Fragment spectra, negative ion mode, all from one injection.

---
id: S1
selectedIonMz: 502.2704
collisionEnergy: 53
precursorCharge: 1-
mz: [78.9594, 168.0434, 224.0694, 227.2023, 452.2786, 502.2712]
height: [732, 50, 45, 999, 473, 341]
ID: [M+Cl]- of LPC 14:0, C22H46NO7P. Elutes at 561 s.
Peak formulas, by exact mass: 502.2712 C22H46ClNO7P- precursor; 227.2023 C14H27O2-

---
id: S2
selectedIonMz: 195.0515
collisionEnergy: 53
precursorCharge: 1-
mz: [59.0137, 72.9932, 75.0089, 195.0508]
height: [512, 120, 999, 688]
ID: Composition C6H11O7-; not identified further. Elutes at 676 s.
Peak formulas, by exact mass: 195.0508 C6H11O7- precursor; 75.0089 C2H3O3-; 72.9932 C2HO3-; 59.0137 C2H3O2-

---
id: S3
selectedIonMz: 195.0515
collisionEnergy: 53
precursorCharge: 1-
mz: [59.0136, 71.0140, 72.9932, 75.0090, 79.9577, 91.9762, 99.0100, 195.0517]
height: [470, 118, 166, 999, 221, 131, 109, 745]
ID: Composition C6H11O7-; not identified further. Elutes at 724 s.
Peak formulas, by exact mass: 195.0517 C6H11O7- precursor; 99.0100 C4H3O3- (loss of C2H8O4); 75.0090 C2H3O3-; 72.9932 C2HO3-; 71.0140 C3H3O2-; 59.0136 C2H3O2-

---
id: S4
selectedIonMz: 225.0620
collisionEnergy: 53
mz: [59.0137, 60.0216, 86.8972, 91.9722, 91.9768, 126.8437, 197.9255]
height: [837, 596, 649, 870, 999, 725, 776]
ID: No annotation. Elutes at 813 s.

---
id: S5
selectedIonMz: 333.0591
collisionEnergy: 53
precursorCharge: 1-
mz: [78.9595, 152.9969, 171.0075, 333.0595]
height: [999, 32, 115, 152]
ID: C9H18O11P-; most likely C9H19O11P as [M-H]-. No structure assigned. Elutes at 813 s.
Structure candidates for C9H19O11P [M-H]-, most likely first: Glycerylphosphoinositol, O=P(O)(OCC(O)CO)OC1C(O)C(O)C(O)C(O)C1O: 0.38; O=P(O)(OCC(O)CO)OC1OC(CO)C(O)C(O)C1O: 0.05; O=P(O)(OC(CO)CO)OC1C(O)C(O)C(O)C(O)C1O (in silico): 0.03; none of these: 0.54
Peak formulas, by exact mass: 333.0595 C9H18O11P- precursor; 171.0075 C3H8O6P-; 78.9595 O3P-

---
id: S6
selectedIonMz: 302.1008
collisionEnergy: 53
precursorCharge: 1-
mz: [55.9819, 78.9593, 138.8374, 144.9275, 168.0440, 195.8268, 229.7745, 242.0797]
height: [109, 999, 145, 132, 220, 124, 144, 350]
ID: Composition C9H21NO8P-; not identified further. Elutes at 830 s.
Peak formulas, by exact mass: 242.0797 C7H17NO6P- (loss of C2H4O2); 168.0440 C4H11NO4P-; 78.9593 O3P-

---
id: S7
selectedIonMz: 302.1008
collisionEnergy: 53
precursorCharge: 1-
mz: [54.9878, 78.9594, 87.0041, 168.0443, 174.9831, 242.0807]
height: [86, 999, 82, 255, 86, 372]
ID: Composition C9H21NO8P-; not identified further. Elutes at 853 s.
Peak formulas, by exact mass: 242.0807 C7H17NO6P- (loss of C2H4O2); 168.0443 C4H11NO4P-; 78.9594 O3P-

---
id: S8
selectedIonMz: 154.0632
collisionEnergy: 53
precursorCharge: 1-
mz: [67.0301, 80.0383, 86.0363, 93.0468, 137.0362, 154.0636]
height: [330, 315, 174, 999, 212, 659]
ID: Composition C6H8N3O2-; not identified further. Elutes at 1005 s.
Peak formulas, by exact mass: 154.0636 C6H8N3O2- precursor; 137.0362 C6H5N2O2- (loss of NH3); 93.0468 C5H5N2- (loss of CH3NO2); 80.0383 C4H4N2-•; 67.0301 C3H3N2- (loss of C3H5NO2)

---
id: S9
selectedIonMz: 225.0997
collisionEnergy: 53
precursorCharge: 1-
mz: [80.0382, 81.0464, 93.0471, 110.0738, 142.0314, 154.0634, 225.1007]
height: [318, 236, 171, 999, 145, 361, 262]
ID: C9H14N4O3, seen as [M-H]-. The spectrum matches Carnosine, NCCC(=O)NC(Cc1cnc[nH]1)C(=O)O (MSI level 2). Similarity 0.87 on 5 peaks. Elutes at 1009 s.
Peak formulas, by exact mass: 225.1007 C9H13N4O3- precursor; 154.0634 C6H8N3O2- (*NC(Cc1cnc[nH]1)C(=O)O); 93.0471 C5H5N2-; 81.0464 C4H5N2- (*Cc1cnc[nH]1); 80.0382 C4H4N2-•

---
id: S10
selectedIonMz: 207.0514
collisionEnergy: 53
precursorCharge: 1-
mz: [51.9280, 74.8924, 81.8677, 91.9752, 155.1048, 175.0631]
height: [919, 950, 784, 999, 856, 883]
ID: Not annotated. Elutes at 1237 s.

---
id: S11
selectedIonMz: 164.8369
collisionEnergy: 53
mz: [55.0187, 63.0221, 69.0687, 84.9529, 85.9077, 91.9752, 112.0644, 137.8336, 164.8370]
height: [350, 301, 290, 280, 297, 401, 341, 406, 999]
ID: Unassigned. Elutes at 1753 s.

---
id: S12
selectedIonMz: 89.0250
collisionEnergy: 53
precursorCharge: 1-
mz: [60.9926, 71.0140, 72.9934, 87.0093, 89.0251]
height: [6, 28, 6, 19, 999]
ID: C3H5O3-; most likely C3H6O3 as [M-H]-. No structure assigned. Elutes at 1756 s.
Structure candidates for C3H6O3 [M-H]-, most likely first: Lactic acid, CC(O)C(=O)O: 0.07; Dihydroxyacetone, O=C(CO)CO: 0.07; Glyceraldehyde, O=CC(O)CO: 0.05; 3,3-dihydroxypropanal, O=CCC(O)O: 0.04; prop-2-ene-1,1,2-triol, C=C(O)C(O)O: 0.04; none of these: 0.73
Peak formulas, by exact mass: 89.0251 C3H5O3- precursor; 72.9934 C2HO3- (loss of CH4); 71.0140 C3H3O2- (loss of H2O); 60.9926 CHO3- (loss of C2H4)

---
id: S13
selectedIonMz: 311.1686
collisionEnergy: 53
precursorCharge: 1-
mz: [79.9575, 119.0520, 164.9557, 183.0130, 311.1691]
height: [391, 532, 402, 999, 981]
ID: C17H27O3S-; most likely C17H28O3S as [M-H]-. No structure assigned. Likely class: Benzene and substituted derivatives. Elutes at 1837 s.
Structure candidates for C17H28O3S [M-H]-, most likely first: 4-undecan-3-ylbenzenesulfonic acid, CCCCCCCCC(CC)c1ccc(S(=O)(=O)O)cc1: 0.35; C11-LAS, CCCCCCC(CCCC)c1ccc(S(=O)(=O)O)cc1: 0.08; 4-undecan-6-ylbenzenesulfonic acid, CCCCCC(CCCCC)c1ccc(S(=O)(=O)O)cc1: 0.04; none of these: 0.53
Peak formulas, by exact mass: 311.1691 C17H27O3S- precursor; 183.0130 C8H7O3S-

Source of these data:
Source: Rattus norvegicus
MS platform: Thermo Q Exactive Orbitrap
Preparation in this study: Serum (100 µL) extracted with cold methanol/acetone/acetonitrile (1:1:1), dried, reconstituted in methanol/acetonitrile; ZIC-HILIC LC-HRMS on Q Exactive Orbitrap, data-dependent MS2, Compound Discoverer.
Time: 3 weeks treatment
Treatment: vehicle (saline)
Health: control (group housed)
Material: serum
Sample: group: Control
Dataset: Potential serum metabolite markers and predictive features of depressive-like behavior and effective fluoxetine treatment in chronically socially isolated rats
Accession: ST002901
